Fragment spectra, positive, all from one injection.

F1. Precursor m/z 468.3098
- dominant [> 60 %]: 184.075 [C5H15NO4P+]
- minor [5–25 %]: 104.108 [C5H14NO+] 125.000 [C2H6O4P+] 468.308 [precursor]
- trace [≤ 5 %]: 86.097 [C5H12N+] 105.114 185.079 368.885 450.299 [C22H45NO6P+]
Result: [M+H]+ of LPC 14:0, C22H46NO7P (rule-based lipid annotation). RT 5.9 min.

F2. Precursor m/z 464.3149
- dominant [> 60 %]: 292.301 [C20H38N+]
- major [25–60 %]: 310.313 [C20H40NO+]
- minor [5–25 %]: 155.011 [C3H8O5P+] 293.302 390.281 464.315 [precursor]
- trace [≤ 5 %]: 283.259 292.248 311.316 329.886 359.190 446.306 [C23H45NO5P+]
Result: C23H47NO6P+; most likely C23H46NO6P as [M+H]+. No structure assigned. Class: Glycerophospholipids. Confidence 0.99. RT 6.8 min.
Chance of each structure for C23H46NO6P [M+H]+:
  CCCCCC=CCC=CCCCCCCCCNCCOP(=O)(O)OCC(O)CO (in silico), p=0.14
  other, p=0.86

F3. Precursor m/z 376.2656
- dominant [> 60 %]: 145.102 [C11H13+]
- major [25–60 %]: 119.087 [C9H11+] 159.118 [C12H15+]
- minor [5–25 %]: 86.062 117.071 [C9H9+] 120.090 131.086 [C10H11+] 146.106 157.103 160.122 171.118 [C13H15+] 185.132 311.295 376.267 [precursor]
Result: The ion is C26H34NO+. Confidence 0.96. RT 7.5 min.

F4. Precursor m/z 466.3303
- dominant [> 60 %]: 294.316 [C20H40N+]
- minor [5–25 %]: 155.010 [C3H8O5P+] 295.319 312.327 [C20H42NO+] 313.333 392.290 466.332 [precursor]
- trace [≤ 5 %]: 84.078 98.986 184.074 [C5H15NO4P+] 296.324 448.322 [C23H47NO5P+] 463.302
Result: C23H49NO6P+; most likely C23H48NO6P as [M+H]+. No structure assigned. Class: Glycerophospholipids. Confidence 0.98. RT 7.2 min.
Chance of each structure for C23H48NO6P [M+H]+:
  CCCCCCCCC=CCCCCCCCCNCCOP(=O)(O)OCC(O)CO (in silico), p=0.09
  other, p=0.91

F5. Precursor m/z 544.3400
- dominant [> 60 %]: 184.074 [C5H15NO4P+]
- major [25–60 %]: 104.108 [C5H14NO+]
- minor [5–25 %]: 125.001 [C2H6O4P+] 483.249 544.341 [precursor]
- trace [≤ 5 %]: 86.097 [C5H12N+] 185.078 258.111 484.253 526.333
Result: lysophosphatidylcholine; LPC 20:4; C28H50NO7P; [M+H]+. The chain is known only by its carbons and double bonds. RT 6.3 min.

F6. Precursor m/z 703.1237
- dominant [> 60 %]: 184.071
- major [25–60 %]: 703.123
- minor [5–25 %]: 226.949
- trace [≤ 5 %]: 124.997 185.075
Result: Best formula C27H30ClF3O16 as [M+H]+; not identified further. RT 9.6 min.

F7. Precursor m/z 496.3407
- dominant [> 60 %]: 184.074 [C5H15NO4P+]
- minor [5–25 %]: 104.108 [C5H14NO+] 125.000 [C2H6O4P+] 185.077 496.341 [precursor]
- trace [≤ 5 %]: 86.097 [C5H12N+] 258.111 313.275 [C19H37O3+] 478.330
Result: LPC 16:0, C24H50NO7P, [M+H]+; lysophosphatidylcholine by its class-specific fragments. The spectrum gives chain length, not branching or attachment site. RT 6.5 min.

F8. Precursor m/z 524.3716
- dominant [> 60 %]: 184.074 [C5H15NO4P+]
- minor [5–25 %]: 104.107 [C5H14NO+] 125.000 [C2H6O4P+] 185.078 341.305 [C21H41O3+] 524.371 [precursor]
- trace [≤ 5 %]: 86.097 [C5H12N+] 258.111 506.361 [C26H53NO6P+]
Result: lysophosphatidylcholine; LPC 18:0; C26H54NO7P; [M+H]+. RT 7.0 min.

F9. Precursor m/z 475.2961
- dominant [> 60 %]: 251.047 [C12H12O4P+] 307.110 [C16H20O4P+] 363.174 [C20H28O4P+]
- minor [5–25 %]: 252.050 308.114 364.176 419.235 [C24H36O4P+]
- trace [≤ 5 %]: 269.058 311.294
Result: C28H44O4P+; most likely C28H43O4P as [M+H]+. No structure assigned. Class: Organic phosphoric acids and derivatives. Confidence 0.90. RT 7.8 min.
Chance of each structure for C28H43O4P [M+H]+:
  bis(2,4-ditert-butylphenyl) hydrogen phosphate, CC(C)(C)c1ccc(OP(=O)(O)Oc2ccc(C(C)(C)C)cc2C(C)(C)C)c(C(C)(C)C)c1, p=0.30
  bis(2,6-ditert-butylphenyl) hydrogen phosphate, CC(C)(C)c1cccc(C(C)(C)C)c1OP(=O)(O)Oc1c(C(C)(C)C)cccc1C(C)(C)C, p=0.07
  CC(C)(C)CC(C)(C)c1ccc(OP(=O)(O)Oc2ccc(C(C)(C)CC(C)(C)C)cc2)cc1, p=0.04
  bis(3,5-ditert-butylphenyl) hydrogen phosphate, CC(C)(C)c1cc(OP(=O)(O)Oc2cc(C(C)(C)C)cc(C(C)(C)C)c2)cc(C(C)(C)C)c1, p=0.03
  other, p=0.56

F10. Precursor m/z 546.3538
- dominant [> 60 %]: 487.280 [C23H45NaO7P+]
- major [25–60 %]: 104.108 [C5H14NO+]
- minor [5–25 %]: 146.983 [C2H5NaO4P+] 341.305 [C21H41O3+] 488.282 546.354
- trace [≤ 5 %]: 86.096 [C5H12N+] 105.111 184.074 342.310 443.251 489.287 506.361 543.347
Result: LPC 18:0, C26H54NO7P, [M+Na]+ (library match). Compound class: lysophosphatidylcholine. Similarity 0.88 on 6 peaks. RT 7.1 min.

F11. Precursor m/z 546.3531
- dominant [> 60 %]: 146.982 [C2H5NaO4P+] 341.307 [C21H41O3+] 487.280 [C23H45NaO7P+]
- major [25–60 %]: 461.266 546.354 [precursor]
- minor [5–25 %]: 86.096 104.107 [C5H14NO+] 184.074 208.000 342.311 443.253 [C21H41NaO6P+] 462.270 477.230 488.282
Result: C26H54NO7P, [M+Na]+: LPC 18:0 or an isomer (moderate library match). The spectrum gives chain length, not branching or attachment site. Class: lysophosphatidylcholine. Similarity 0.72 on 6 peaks. RT 7.0 min.

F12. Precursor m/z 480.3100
- dominant [> 60 %]: 339.291 [C21H39O3+]
- major [25–60 %]: 340.295
- minor [5–25 %]: 308.296 [C20H38NO+]
- trace [≤ 5 %]: 95.087 97.102 98.985 135.117 149.134 155.012 [C3H8O5P+] 216.064 265.255 309.299 341.297
Result: Level 3: LPE 18:1 | C23H46NO7P | [M+H]+. Double-bond position and branching are not determined. RT 6.6 min.

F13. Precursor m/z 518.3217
- dominant [> 60 %]: 146.983 [C2H5NaO4P+] 184.074 313.274 [C19H37O3+] 459.250 [C21H41NaO7P+]
- major [25–60 %]: 518.323 [precursor]
- minor [5–25 %]: 86.096 104.107 [C5H14NO+] 164.993 [C2H7NaO5P+] 239.238 [C16H31O+] 257.246 313.235 [C16H34NaO4+] 314.279 460.252 502.328
Result: The ion is C24H50NNaO7P+. Class: Glycerophospholipids. Confidence 1.00. RT 6.3 min.

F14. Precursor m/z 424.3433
- dominant [> 60 %]: 424.343 [precursor]
- major [25–60 %]: 85.029 [C4H5O2+]
- minor [5–25 %]: 144.102 [C7H14NO2+] 337.209
- trace [≤ 5 %]: 60.083 86.032 86.097 [C5H12N+] 95.086 [C7H11+] 109.103 121.102 [C9H13+] 165.126 184.073 343.192
Result: C25H46NO4+; most likely C25H46NO4 as [M]+. No structure assigned. Class: Fatty Acyls. Confidence 0.91. RT 6.6 min.

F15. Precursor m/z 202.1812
- dominant [> 60 %]: 102.092 [C5H12NO+]
- major [25–60 %]: 202.181 [precursor]
- minor [5–25 %]: 81.071 [C6H9+] 84.080 [C5H10N+ tetrahydropyridinium (piperidine type)] 85.066 176.980
- trace [≤ 5 %]: 85.027 103.093 123.117 [C9H15+] 128.107 [C7H14NO+] 146.119 [C7H16NO2+] 158.969 174.986
Result: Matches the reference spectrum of 4-Hydroxy-1-(2-hydroxyethyl)-2,2,6,6-tetramethylpiperidine. Formula C11H23NO2, ion [M+H]+, structure CC1(C)CC(O)CC(C)(C)N1CCO. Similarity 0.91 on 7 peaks. RT 0.3 min.

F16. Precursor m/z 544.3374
- dominant [> 60 %]: 485.265 [C23H43NaO7P+]
- major [25–60 %]: 104.107 [C5H14NO+]
- minor [5–25 %]: 86.096 146.983 [C2H5NaO4P+] 184.075 339.290 486.267 544.337 [precursor]
- trace [≤ 5 %]: 105.108 340.292 441.243 475.218 487.268
Result: Tentative: LPC 18:1 (C26H52NO7P, [M+Na]+). (lysophosphatidylcholine). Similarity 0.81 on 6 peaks. RT 6.6 min.

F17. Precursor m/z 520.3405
- dominant [> 60 %]: 184.074 [C5H15NO4P+]
- minor [5–25 %]: 104.107 [C5H14NO+] 125.000 [C2H6O4P+] 185.078 520.341 [precursor]
- trace [≤ 5 %]: 86.097 258.111 337.275 481.233 502.329
Result: Fragments are those of a lysophosphatidylcholine. Mass fits LPC 18:2, C26H50NO7P, as [M+H]+. The chain is known only by its carbons and double bonds. RT 6.3 min.

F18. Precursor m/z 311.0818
- dominant [> 60 %]: 156.078 [C6H10N3O2+]
- major [25–60 %]: 108.045 [C6H6NO+] 156.012 [C6H6NO2S+]
- minor [5–25 %]: 92.050 [C6H6N+] 154.062 [C6H8N3O2+] 155.069 157.080 173.059 218.024 [C6H8N3O4S+] 245.104 [C12H13N4O2+] 311.082 [precursor]
- trace [≤ 5 %]: 127.051 141.054 230.081
Result: The ion is C12H15N4O4S+. Class: Benzene and substituted derivatives. Confidence 1.00. RT 3.8 min.

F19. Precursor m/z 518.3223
- dominant [> 60 %]: 459.249 [C21H41NaO7P+]
- major [25–60 %]: 104.107 [C5H14NO+]
- minor [5–25 %]: 86.097 [C5H12N+] 146.982 [C2H5NaO4P+] 184.074 313.275 [C19H37O3+] 460.252 478.329 518.323
- trace [≤ 5 %]: 105.111 314.278 461.255 515.314 515.814
Result: Level 3: C24H50NO7P | [M+Na]+ | LPC 16:0 or isomer. Class: lysophosphatidylcholine. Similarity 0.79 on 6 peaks. RT 6.5 min.

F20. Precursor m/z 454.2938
- dominant [> 60 %]: 313.275 [C19H37O3+]
- major [25–60 %]: 314.279
- minor [5–25 %]: 282.280 [C18H36NO+]
- trace [≤ 5 %]: 85.101 95.086 98.985 155.011 [C3H8O5P+] 239.238 257.252 283.282 315.281
Result: [M+H]+ of LPE 16:0, C21H44NO7P (rule-based lipid annotation). RT 6.4 min.

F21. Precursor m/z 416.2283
- dominant [> 60 %]: 202.109 [C9H16NO4+]
- major [25–60 %]: 145.050 [C6H9O4+]
- minor [5–25 %]: 115.038 123.117 [C9H15+] 159.066 [C7H11O4+] 203.113 216.124 [C10H18NO4+] 228.125 416.227 [precursor]
- trace [≤ 5 %]: 99.045 102.091 [C5H12NO+] 162.075 217.128 368.875
Result: C20H34NO8+; most likely C20H33NO8 as [M+H]+. No structure assigned. Confidence 0.94. RT 3.0 min.
Chance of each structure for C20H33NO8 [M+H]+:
  COC(=O)CCC(=O)OC1CC(C)(C)N(CCOC(=O)CCC(=O)O)C(C)(C)C1 (in silico), p=0.21
  other, p=0.79

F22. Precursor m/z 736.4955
- dominant [> 60 %]: 184.074 [C5H15NO4P+] 736.493 [precursor]
- minor [5–25 %]: 185.077 734.574
- trace [≤ 5 %]: 86.097 125.001 164.011 381.298 597.482
Result: The ion is best explained as C41H71NO8P+. RT 8.6 min.

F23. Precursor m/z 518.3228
- dominant [> 60 %]: 146.982 [C2H5NaO4P+] 184.074 313.274 [C19H37O3+] 459.250 [C21H41NaO7P+]
- minor [5–25 %]: 86.097 [C5H12N+] 104.108 [C5H14NO+] 125.000 164.993 [C2H7NaO5P+] 240.100 314.278 337.270 460.254 518.322 [precursor]
- trace [≤ 5 %]: 185.078
Result: The ion is C24H50NNaO7P+. Class: Glycerophospholipids. Confidence 1.00. RT 6.4 min.

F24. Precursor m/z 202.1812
- dominant [> 60 %]: 102.092 [C5H12NO+]
- major [25–60 %]: 202.181 [precursor]
- minor [5–25 %]: 84.082 85.065 [C5H9O+] 123.116
- trace [≤ 5 %]: 81.070 [C6H9+] 95.086 [C7H11+] 103.095 176.981
Result: [M+H]+ of 4-Hydroxy-1-(2-hydroxyethyl)-2,2,6,6-tetramethylpiperidine (C11H23NO2); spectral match. CC1(C)CC(O)CC(C)(C)N1CCO. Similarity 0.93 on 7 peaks. RT 0.3 min.

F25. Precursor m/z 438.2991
- dominant [> 60 %]: 266.285 [C18H36N+]
- minor [5–25 %]: 155.011 [C3H8O5P+] 267.291 284.294 285.300 364.261 [C18H39NO4P+] 420.288 [C21H43NO5P+] 438.299 [precursor]
- trace [≤ 5 %]: 84.081 142.028 367.187 421.292
Result: C21H45NO6P+; most likely C21H44NO6P as [M+H]+. No structure assigned. Class: Glycerophospholipids. Confidence 0.98. RT 6.6 min.

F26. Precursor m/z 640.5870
- dominant [> 60 %]: 283.264 [C18H35O2+]
- major [25–60 %]: 255.233 [C16H31O2+] 311.295 [C20H39O2+] 640.588 [precursor]
- minor [5–25 %]: 256.236 284.267 312.300
Result: Tentative composition C39H78NO5+. RT 12.1 min.

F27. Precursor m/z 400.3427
- dominant [> 60 %]: 283.264 [C18H35O2+]
- major [25–60 %]: 85.029 [C4H5O2+] 400.343 [precursor]
- minor [5–25 %]: 144.103 [C7H14NO2+] 284.267 341.270 [C20H37O4+]
- trace [≤ 5 %]: 86.032 337.207 342.273
Result: Level 3: CAR 16:0 | C23H45NO4 | [M+H]+. RT 6.9 min.

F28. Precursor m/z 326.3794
- dominant [> 60 %]: 326.379 [precursor]
- minor [5–25 %]: 186.223 [C12H28N+]
- trace [≤ 5 %]: 85.101 [C6H13+] 184.206 [C12H26N+] 187.226
Result: Didecyl-dimethylammonium, CCCCCCCCCC[N+](C)(C)CCCCCCCCCC or a close isomer (C22H48N, [M]+). Class: Organonitrogen compounds. Confidence 0.96. RT 7.5 min.
Chance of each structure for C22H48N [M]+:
  Didecyl-dimethylammonium, CCCCCCCCCC[N+](C)(C)CCCCCCCCCC, p=0.96
  other, p=0.04

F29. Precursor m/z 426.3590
- dominant [> 60 %]: 85.029 [C4H5O2+] 426.358 [precursor]
- minor [5–25 %]: 144.102 [C7H14NO2+] 367.285 [C22H39O4+]
- trace [≤ 5 %]: 86.032 121.099 149.135 247.244 [C18H31+] 265.251 269.176 [C15H25O4+] 283.195 297.207 [C17H29O4+] 337.207 343.189
Result: acylcarnitine; CAR 18:1; C25H47NO4; [M+H]+. RT 7.0 min.

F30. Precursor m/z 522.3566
- dominant [> 60 %]: 184.074 [C5H15NO4P+]
- minor [5–25 %]: 104.108 [C5H14NO+] 125.001 [C2H6O4P+] 185.077 339.291 [C21H39O3+] 522.357 [precursor]
- trace [≤ 5 %]: 86.097 258.111 504.347 [C26H51NO6P+]
Result: LPC 18:1, C26H52NO7P, [M+H]+; lysophosphatidylcholine by its class-specific fragments. RT 6.6 min.

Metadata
Sample origin: Mus musculus
Mass spectrometer: impact
Preparation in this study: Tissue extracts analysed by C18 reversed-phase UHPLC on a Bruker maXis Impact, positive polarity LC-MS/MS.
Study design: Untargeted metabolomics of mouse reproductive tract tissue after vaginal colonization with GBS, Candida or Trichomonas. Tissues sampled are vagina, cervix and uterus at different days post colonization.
Treatment: GBS colonization
Material: uterus
Method: C18 RP-UHPLC positive maXis Impact
